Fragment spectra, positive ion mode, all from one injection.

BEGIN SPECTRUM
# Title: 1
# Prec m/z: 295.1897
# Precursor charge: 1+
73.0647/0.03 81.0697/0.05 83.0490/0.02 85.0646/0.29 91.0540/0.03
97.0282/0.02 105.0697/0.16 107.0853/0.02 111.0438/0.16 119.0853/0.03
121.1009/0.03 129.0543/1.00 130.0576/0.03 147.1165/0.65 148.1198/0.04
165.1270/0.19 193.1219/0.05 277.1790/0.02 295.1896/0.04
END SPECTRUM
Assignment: C17H27O4+; most likely C17H26O4 as [M+H]+. No structure assigned. Confidence 0.77. Eluted at 3.8 min.

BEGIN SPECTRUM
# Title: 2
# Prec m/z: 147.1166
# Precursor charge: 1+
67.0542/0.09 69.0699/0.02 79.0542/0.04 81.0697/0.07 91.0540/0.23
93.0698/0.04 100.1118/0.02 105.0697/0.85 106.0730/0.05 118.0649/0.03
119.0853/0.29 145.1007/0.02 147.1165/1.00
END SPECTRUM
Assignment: Main product ions: 119.0853 C9H11+, 105.0697 C8H9+, 91.0540 C7H7+. Ion formula C11H15+; adduct and structure open. Confidence 1.00. Eluted at 3.8 min.

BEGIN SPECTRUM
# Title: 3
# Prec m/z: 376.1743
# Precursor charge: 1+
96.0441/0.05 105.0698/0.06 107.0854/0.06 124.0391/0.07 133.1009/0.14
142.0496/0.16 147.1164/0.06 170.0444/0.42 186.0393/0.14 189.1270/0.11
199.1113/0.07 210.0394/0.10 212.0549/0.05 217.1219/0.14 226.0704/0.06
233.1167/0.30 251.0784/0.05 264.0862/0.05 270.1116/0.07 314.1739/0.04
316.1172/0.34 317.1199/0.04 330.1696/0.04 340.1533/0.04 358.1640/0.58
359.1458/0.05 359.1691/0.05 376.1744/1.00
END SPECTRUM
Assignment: Main product ions: 358.1640 C20H24NO5+, 316.1172 C17H18NO5+, 233.1167 C14H17O3+, 170.0444 C7H8NO4+. C20H26NO6+; most likely C20H25NO6 as [M+H]+. No structure assigned. Confidence 0.91. Eluted at 3.8 min.

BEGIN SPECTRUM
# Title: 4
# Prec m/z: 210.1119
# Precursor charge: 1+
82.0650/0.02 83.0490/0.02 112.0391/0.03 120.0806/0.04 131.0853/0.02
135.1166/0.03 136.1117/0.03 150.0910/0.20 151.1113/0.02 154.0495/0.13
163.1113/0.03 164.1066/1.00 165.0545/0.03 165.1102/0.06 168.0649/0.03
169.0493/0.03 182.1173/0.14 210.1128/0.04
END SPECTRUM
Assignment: Ion formula C11H16NO3+; adduct and structure open. Confidence 1.00. Eluted at 3.8 min.

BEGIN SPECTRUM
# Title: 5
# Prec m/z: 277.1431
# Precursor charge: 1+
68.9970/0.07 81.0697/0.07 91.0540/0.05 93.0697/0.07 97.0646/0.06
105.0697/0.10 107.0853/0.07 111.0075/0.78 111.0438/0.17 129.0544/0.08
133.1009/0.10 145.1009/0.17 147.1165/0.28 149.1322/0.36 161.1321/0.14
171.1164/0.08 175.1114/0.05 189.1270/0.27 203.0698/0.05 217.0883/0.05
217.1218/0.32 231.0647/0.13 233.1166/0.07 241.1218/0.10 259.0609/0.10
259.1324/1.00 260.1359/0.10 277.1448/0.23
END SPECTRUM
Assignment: Ion formula C16H21O4+; adduct and structure open. Confidence 0.95. Eluted at 3.8 min.

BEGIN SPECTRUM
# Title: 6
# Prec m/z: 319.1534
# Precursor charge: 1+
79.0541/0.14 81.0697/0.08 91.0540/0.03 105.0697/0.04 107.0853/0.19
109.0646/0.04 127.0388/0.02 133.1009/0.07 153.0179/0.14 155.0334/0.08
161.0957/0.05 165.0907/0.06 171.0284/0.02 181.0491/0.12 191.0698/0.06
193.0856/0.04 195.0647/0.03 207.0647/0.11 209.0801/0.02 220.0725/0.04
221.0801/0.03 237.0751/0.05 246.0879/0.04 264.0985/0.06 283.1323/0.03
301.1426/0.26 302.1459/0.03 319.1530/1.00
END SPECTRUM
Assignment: Assigned ions: 301.1426 C18H21O4+, 107.0853 C8H11+. Ion formula C18H23O5+; adduct and structure open. Confidence 1.00. Eluted at 3.9 min.

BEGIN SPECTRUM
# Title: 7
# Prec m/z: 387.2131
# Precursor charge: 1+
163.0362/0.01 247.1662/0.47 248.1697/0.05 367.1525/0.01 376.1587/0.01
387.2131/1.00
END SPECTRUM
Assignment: C21H32NaO5+; most likely C21H32O5 as [M+Na]+. No structure assigned. Confidence 0.98. Eluted at 3.9 min.
Ranked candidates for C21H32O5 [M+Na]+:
  Talarolutin B, CC1CC(=O)C2=C(O1)OC1(C)CCC3C(C)(C)C(O)CC(O)C3(C)C1C2: 0.22
  Tricycloalternarene 6a, CC(CCC(O)C(C)(C)O)C1=CCC2(C)OC3=C(CC12)C(=O)CCC3O: 0.11
  Tricycloalternarene E, CC(CO)CCCC(C)C1=CCC2(C)OC3=C(CC12O)C(=O)C(O)CC3: 0.11
  Tricycloalternarene 6b, CC(CCC(O)C(C)(C)O)C1=CCC2(C)OC3=C(CC12)C(=O)C(O)CC3: 0.08
  other: 0.48

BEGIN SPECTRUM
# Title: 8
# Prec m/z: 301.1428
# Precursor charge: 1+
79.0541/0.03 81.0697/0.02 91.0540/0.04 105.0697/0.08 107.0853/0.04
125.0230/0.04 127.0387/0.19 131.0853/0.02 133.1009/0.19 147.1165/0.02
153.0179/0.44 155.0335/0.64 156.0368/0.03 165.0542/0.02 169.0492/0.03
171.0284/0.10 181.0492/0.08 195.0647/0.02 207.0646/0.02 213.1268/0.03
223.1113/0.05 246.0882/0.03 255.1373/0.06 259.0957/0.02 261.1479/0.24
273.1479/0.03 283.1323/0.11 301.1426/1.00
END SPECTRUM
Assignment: Fragments: 283.1323 C18H19O3+, 155.0335 C7H7O4+, 153.0179 C7H5O4+, 127.0387 C6H7O3+. Ion formula C18H21O4+; adduct and structure open. Confidence 1.00. Eluted at 3.9 min.

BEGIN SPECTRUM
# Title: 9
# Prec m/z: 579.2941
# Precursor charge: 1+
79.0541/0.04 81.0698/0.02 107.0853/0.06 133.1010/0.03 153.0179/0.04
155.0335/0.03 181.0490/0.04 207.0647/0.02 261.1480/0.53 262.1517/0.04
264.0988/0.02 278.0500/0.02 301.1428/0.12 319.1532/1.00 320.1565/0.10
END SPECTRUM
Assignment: Unassigned. Eluted at 3.9 min.

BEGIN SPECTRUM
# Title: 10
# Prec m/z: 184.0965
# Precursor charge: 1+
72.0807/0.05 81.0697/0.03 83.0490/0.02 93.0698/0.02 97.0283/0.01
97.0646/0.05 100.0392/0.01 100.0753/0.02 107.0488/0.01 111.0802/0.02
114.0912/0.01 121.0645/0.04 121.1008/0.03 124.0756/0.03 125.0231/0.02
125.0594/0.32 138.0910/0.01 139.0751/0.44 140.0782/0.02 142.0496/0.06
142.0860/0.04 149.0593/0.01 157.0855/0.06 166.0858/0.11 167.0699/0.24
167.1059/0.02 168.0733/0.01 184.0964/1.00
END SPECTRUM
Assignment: Ion formula C9H14NO3+; adduct and structure open. Confidence 1.00. Eluted at 3.9 min.

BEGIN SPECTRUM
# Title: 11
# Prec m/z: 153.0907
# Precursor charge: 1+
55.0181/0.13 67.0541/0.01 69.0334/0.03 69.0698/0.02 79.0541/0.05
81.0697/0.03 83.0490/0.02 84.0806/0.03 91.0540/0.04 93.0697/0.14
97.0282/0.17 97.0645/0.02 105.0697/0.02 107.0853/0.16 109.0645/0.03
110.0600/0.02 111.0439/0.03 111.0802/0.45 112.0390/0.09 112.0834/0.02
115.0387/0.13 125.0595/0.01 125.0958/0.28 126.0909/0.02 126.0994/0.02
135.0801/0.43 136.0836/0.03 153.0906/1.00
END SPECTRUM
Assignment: Ion formula C9H13O2+; adduct and structure open. Confidence 1.00. Eluted at 3.9 min.

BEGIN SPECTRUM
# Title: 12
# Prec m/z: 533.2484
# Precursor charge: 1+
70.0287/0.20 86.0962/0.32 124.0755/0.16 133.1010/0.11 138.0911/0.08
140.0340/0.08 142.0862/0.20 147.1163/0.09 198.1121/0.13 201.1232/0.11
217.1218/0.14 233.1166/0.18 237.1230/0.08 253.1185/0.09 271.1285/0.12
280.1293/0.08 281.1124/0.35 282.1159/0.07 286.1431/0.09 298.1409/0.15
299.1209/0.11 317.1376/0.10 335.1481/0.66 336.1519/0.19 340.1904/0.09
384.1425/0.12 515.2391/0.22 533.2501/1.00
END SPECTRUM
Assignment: Ion formula probably C27H37N2O9+. Confidence 0.83. Eluted at 3.9 min.

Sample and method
Species: Alternaria
MS platform: Q Exactive
Study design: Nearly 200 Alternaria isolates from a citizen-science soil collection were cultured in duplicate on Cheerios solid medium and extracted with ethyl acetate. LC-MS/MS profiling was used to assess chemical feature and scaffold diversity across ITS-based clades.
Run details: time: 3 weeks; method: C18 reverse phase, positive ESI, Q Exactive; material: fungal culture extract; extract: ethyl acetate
Dataset: Chemical and Genetic Fungal Diversity
Keywords: LCMS, ALTERNARIA
